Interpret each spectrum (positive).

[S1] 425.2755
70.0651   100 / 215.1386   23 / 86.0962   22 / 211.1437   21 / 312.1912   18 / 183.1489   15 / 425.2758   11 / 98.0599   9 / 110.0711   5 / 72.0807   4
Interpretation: C21H37N4O5+; most likely C21H36N4O5 as [M+H]+. No structure assigned. Likely class: Polypeptides. Elutes at 135 s.
Peak assignments: 425.2758 = C21H37N4O5+ (precursor); 312.1912 = C15H26N3O4+ loss of C6H11NO; 215.1386 = C10H19N2O3+; 211.1437 = C11H19N2O2+; 183.1489 = C10H19N2O+; 110.0711 = C5H8N3+; 98.0599 = C5H8NO+; 86.0962 = C5H12N+; 72.0807 = C4H10N+; 70.0651 = C4H8N+
Ranked candidates for C21H36N4O5 [M+H]+: 12% CCC(C)C(N)C(=O)N1CCCC1C(=O)N1CCCC1C(=O)NC(C(=O)O)C(C)C (in silico); 6% CC(C)CC(N)C(=O)N1CCCC1C(=O)N1CCCC1C(=O)NC(C(=O)O)C(C)C (in silico); 82% other

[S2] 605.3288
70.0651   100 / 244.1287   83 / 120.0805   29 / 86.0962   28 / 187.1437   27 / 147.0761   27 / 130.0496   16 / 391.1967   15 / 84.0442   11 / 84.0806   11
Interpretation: C29H45N6O8+; most likely C29H44N6O8 as [M+H]+. No structure assigned. Likely class: Polypeptides. Elutes at 137 s.
Peak assignments: 391.1967 = C19H27N4O5+; 244.1287 = C10H18N3O4+; 187.1437 = C9H19N2O2+; 147.0761 = C5H11N2O3+; 130.0496 = C5H8NO3+; 120.0805 = C8H10N+; 86.0962 = C5H12N+; 84.0806 = C5H10N+; 84.0442 = C4H6NO+; 70.0651 = C4H8N+

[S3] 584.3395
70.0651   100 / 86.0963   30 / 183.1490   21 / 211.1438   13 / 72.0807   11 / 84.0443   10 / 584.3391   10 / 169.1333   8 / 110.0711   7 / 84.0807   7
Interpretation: C26H46N7O8+; most likely C26H45N7O8 as [M+H]+. No structure assigned. Likely class: Polypeptides. Elutes at 132 s.
Peak assignments: 584.3391 = C26H46N7O8+ (precursor); 211.1438 = C11H19N2O2+; 183.1490 = C10H19N2O+; 169.1333 = C9H17N2O+; 110.0711 = C5H8N3+; 86.0963 = C5H12N+; 84.0807 = C5H10N+; 84.0443 = C4H6NO+; 72.0807 = C4H10N+; 70.0651 = C4H8N+

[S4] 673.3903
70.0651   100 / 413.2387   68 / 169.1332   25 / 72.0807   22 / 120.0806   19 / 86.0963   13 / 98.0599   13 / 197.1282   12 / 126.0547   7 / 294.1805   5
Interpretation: C34H53N6O8+; most likely C34H52N6O8 as [M+H]+. No structure assigned. Likely class: Polypeptides. Elutes at 139 s.
Peak assignments: 413.2387 = C19H33N4O6+; 294.1805 = C15H24N3O3+; 197.1282 = C10H17N2O2+; 169.1332 = C9H17N2O+; 126.0547 = C6H8NO2+; 120.0806 = C8H10N+; 98.0599 = C5H8NO+; 86.0963 = C5H12N+; 72.0807 = C4H10N+; 70.0651 = C4H8N+

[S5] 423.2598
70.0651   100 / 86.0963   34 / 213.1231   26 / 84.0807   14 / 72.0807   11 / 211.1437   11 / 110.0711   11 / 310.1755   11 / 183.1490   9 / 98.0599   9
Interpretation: C21H35N4O5+; most likely C21H34N4O5 as [M+H]+. No structure assigned. Likely class: Polypeptides. Elutes at 130 s.
Peak assignments: 310.1755 = C15H24N3O4+ loss of C6H11NO; 213.1231 = C10H17N2O3+; 211.1437 = C11H19N2O2+; 183.1490 = C10H19N2O+; 110.0711 = C5H8N3+; 98.0599 = C5H8NO+; 86.0963 = C5H12N+; 84.0807 = C5H10N+; 72.0807 = C4H10N+; 70.0651 = C4H8N+
Ranked candidates for C21H34N4O5 [M+H]+: 12% CC(C)CC(N)C(=O)N1CCCC1C(=O)N1CCCC1C(=O)N1CCCC1C(=O)O (in silico); 9% CCC(C)C(N)C(=O)N1CCCC1C(=O)N1CCCC1C(=O)N1CCCC1C(=O)O (in silico); 79% other

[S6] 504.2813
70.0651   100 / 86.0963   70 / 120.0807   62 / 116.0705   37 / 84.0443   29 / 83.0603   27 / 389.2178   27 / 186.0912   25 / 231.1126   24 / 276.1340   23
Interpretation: C25H38N5O6+; most likely C25H37N5O6 as [M+H]+. No structure assigned. Elutes at 139 s.
Peak assignments: 389.2178 = C20H29N4O4+ loss of C5H9NO2; 276.1340 = C14H18N3O3+; 231.1126 = C13H15N2O2+; 186.0912 = C12H12NO+; 120.0807 = C8H10N+; 116.0705 = C5H10NO2+; 86.0963 = C5H12N+; 84.0443 = C4H6NO+; 83.0603 = C4H7N2+; 70.0651 = C4H8N+
Ranked candidates for C25H37N5O6 [M+H]+: 9% CCC(C)C(NC(=O)C(Cc1ccccc1)NC(=O)C(N)CCC(N)=O)C(=O)N1CCCC1C(=O)O (in silico); 6% CC(C)CC(NC(=O)C(Cc1ccccc1)NC(=O)C(N)CCC(N)=O)C(=O)N1CCCC1C(=O)O (in silico); 85% other

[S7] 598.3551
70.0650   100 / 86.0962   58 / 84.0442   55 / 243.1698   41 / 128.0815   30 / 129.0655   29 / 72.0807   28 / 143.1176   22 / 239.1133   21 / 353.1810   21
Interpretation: C27H48N7O8+; most likely C27H47N7O8 as [M+H]+. No structure assigned. Likely class: Polypeptides. Elutes at 138 s.
Peak assignments: 353.1810 = C16H25N4O5+; 243.1698 = C12H23N2O3+; 239.1133 = C10H15N4O3+; 143.1176 = C7H15N2O+; 129.0655 = C5H9N2O2+; 128.0815 = C5H10N3O+; 86.0962 = C5H12N+; 84.0442 = C4H6NO+; 72.0807 = C4H10N+; 70.0650 = C4H8N+
Ranked candidates for C27H47N7O8 [M+H]+: 7% CC(C)CC(NC(=O)C(CCC(N)=O)NC(=O)C(N)CCC(N)=O)C(=O)NC(CC(C)C)C(=O)N1CCCC1C(=O)O (in silico); 7% CCC(C)C(NC(=O)C(CCC(N)=O)NC(=O)C(N)CCC(N)=O)C(=O)NC(CC(C)C)C(=O)N1CCCC1C(=O)O (in silico); 86% other

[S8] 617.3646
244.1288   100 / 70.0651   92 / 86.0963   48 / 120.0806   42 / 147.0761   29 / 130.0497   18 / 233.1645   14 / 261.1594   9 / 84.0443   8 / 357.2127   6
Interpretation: C31H49N6O7+; most likely C31H48N6O7 as [M+H]+. No structure assigned. Likely class: Polypeptides. Elutes at 140 s.
Peak assignments: 357.2127 = C16H29N4O5+; 261.1594 = C15H21N2O2+; 244.1288 = C10H18N3O4+; 233.1645 = C14H21N2O+; 147.0761 = C5H11N2O3+; 130.0497 = C5H8NO3+; 120.0806 = C8H10N+; 86.0963 = C5H12N+; 84.0443 = C4H6NO+; 70.0651 = C4H8N+

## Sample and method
Source: Mus musculus
Instrument: Q Exactive
Preparation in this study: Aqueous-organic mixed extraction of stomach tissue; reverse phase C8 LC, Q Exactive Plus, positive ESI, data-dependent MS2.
Run details: material: stomach tissue; method: C8 reverse phase, positive ESI, Q Exactive Plus, ddMS2
Title: Mice GIMap Stomach Positive
